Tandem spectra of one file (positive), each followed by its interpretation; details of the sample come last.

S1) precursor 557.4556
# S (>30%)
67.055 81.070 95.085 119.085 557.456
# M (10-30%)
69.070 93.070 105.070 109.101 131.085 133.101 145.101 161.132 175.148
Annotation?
Level 3: related to DG 36:6, with -C3H4O (-56.0262 Da). Ion C36H61O4+, neutral C36H60O4. Eluted at 6.4 min.
Annotated peaks: 67.055 = C5H7+; 69.070 = C5H9+; 81.070 = C6H9+; 93.070 = C7H9+; 95.085 = C7H11+; 105.070 = C8H9+; 109.101 = C8H13+; 119.085 = C9H11+; 131.085 = C10H11+; 133.101 = C10H13+; 145.101 = C11H13+; 161.132 = C12H17+; 175.148 = C13H19+; 557.456 = C36H61O4+ precursor

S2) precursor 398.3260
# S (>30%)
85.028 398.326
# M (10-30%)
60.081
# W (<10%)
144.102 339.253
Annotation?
The ion is C23H44NO4+. (p = 1.00). Eluted at 6.4 min.
Annotated peaks: 60.081 = C3H10N+; 85.028 = C4H5O2+; 398.326 = C23H44NO4+ precursor

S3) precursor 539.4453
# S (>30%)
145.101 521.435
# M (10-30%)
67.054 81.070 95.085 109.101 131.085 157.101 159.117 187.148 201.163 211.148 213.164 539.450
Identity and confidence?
Ion formula probably C36H59O3+. (p = 0.78). Eluted at 6.4 min.
Annotated peaks: 67.054 = C5H7+; 81.070 = C6H9+; 95.085 = C7H11+; 109.101 = C8H13+; 131.085 = C10H11+; 145.101 = C11H13+; 157.101 = C12H13+; 159.117 = C12H15+; 187.148 = C14H19+; 201.163 = C15H21+; 211.148 = C16H19+; 213.164 = C16H21+; 521.435 = C36H57O2+ (loss of H2O); 539.450 = C36H59O3+ precursor

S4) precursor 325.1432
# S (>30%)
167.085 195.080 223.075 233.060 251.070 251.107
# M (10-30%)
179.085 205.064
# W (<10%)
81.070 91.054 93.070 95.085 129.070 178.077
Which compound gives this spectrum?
Ion C20H21O4+, likely [M+H]+ of C20H20O4; structure open. (p = 0.95). Eluted at 6.4 min.
Annotated peaks: 81.070 = C6H9+; 91.054 = C7H7+; 93.070 = C7H9+; 95.085 = C7H11+; 129.070 = C10H9+; 167.085 = C13H11+; 179.085 = C14H11+; 195.080 = C14H11O+; 205.064 = C15H9O+; 223.075 = C15H11O2+; 251.070 = C16H11O3+ (loss of C4H10O); 251.107 = C17H15O2+ (loss of C3H6O2)
Candidates for C20H20O4 [M+H]+, with the chance of each: diethyl (E)-2,3-diphenylbut-2-enedioate, CCOC(=O)C(=C(C(=O)OCC)c1ccccc1)c1ccccc1 (34%); none of these (66%)

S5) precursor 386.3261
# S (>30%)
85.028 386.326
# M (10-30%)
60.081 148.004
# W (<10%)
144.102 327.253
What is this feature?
CAR 15:0, C22H43NO4, [M+H]+; acylcarnitine by its class-specific fragments. Eluted at 6.4 min.
Annotated peaks: 60.081 = C3H10N+; 85.028 = C4H5O2+; 327.253 = C19H35O4+ (loss of C3H9N); 386.326 = C22H44NO4+ precursor

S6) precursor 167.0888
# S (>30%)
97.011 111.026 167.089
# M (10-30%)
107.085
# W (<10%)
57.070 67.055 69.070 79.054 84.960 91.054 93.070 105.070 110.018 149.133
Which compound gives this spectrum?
The ion is C10H15S+. (p = 0.98). Eluted at 6.4 min.
Annotated peaks: 57.070 = C4H9+; 67.055 = C5H7+; 69.070 = C5H9+ (loss of C5H6S); 79.054 = C6H7+ (loss of C4H8S); 91.054 = C7H7+ (loss of C3H8S); 93.070 = C7H9+ (loss of C3H6S); 97.011 = C5H5S+ (loss of C5H10); 105.070 = C8H9+ (loss of C2H6S); 107.085 = C8H11+ (loss of C2H4S); 111.026 = C6H7S+ (loss of C4H8); 167.089 = C10H15S+ precursor
Candidates for C10H16OS [M+H-H2O]+, with the chance of each: (5-pentylthiophen-2-yl)methanol, CCCCCc1ccc(CO)s1 (25%); 3-methyl-1-thiophen-2-ylpentan-1-ol, CCC(C)CC(O)c1cccs1 (5%); none of these (70%)

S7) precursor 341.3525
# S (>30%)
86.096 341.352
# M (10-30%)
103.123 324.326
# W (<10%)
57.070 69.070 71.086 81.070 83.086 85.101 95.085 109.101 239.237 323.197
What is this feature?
Ion C21H45N2O+, likely [M+H]+ of C21H44N2O; structure open. Likely class: Fatty Acyls. (p = 0.98). Eluted at 6.4 min.
Annotated peaks: 57.070 = C4H9+; 69.070 = C5H9+; 86.096 = C5H12N+; 103.123 = C5H15N2+; 324.326 = C21H42NO+ (loss of NH3); 341.352 = C21H45N2O+ precursor
Candidates for C21H44N2O [M+H]+, with the chance of each: N-(5-aminopentyl)hexadecanamide, CCCCCCCCCCCCCCCC(=O)NCCCCCN (in silico) (11%); none of these (89%)

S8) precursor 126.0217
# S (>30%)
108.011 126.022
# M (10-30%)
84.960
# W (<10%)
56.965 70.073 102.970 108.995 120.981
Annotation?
Taurine, NCCS(=O)(=O)O or a close isomer (C2H7NO3S, [M+H]+). Likely class: Organic sulfonic acids and derivatives. (p = 0.93). Eluted at 6.5 min.
Annotated peaks: 108.011 = C2H6NO2S+ (loss of H2O); 126.022 = C2H8NO3S+ precursor
Candidates for C2H7NO3S [M+H]+, with the chance of each: Taurine, NCCS(=O)(=O)O (48%); none of these (52%)

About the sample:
Source given for the study: environmental samples
MS platform: Q Exactive
Method: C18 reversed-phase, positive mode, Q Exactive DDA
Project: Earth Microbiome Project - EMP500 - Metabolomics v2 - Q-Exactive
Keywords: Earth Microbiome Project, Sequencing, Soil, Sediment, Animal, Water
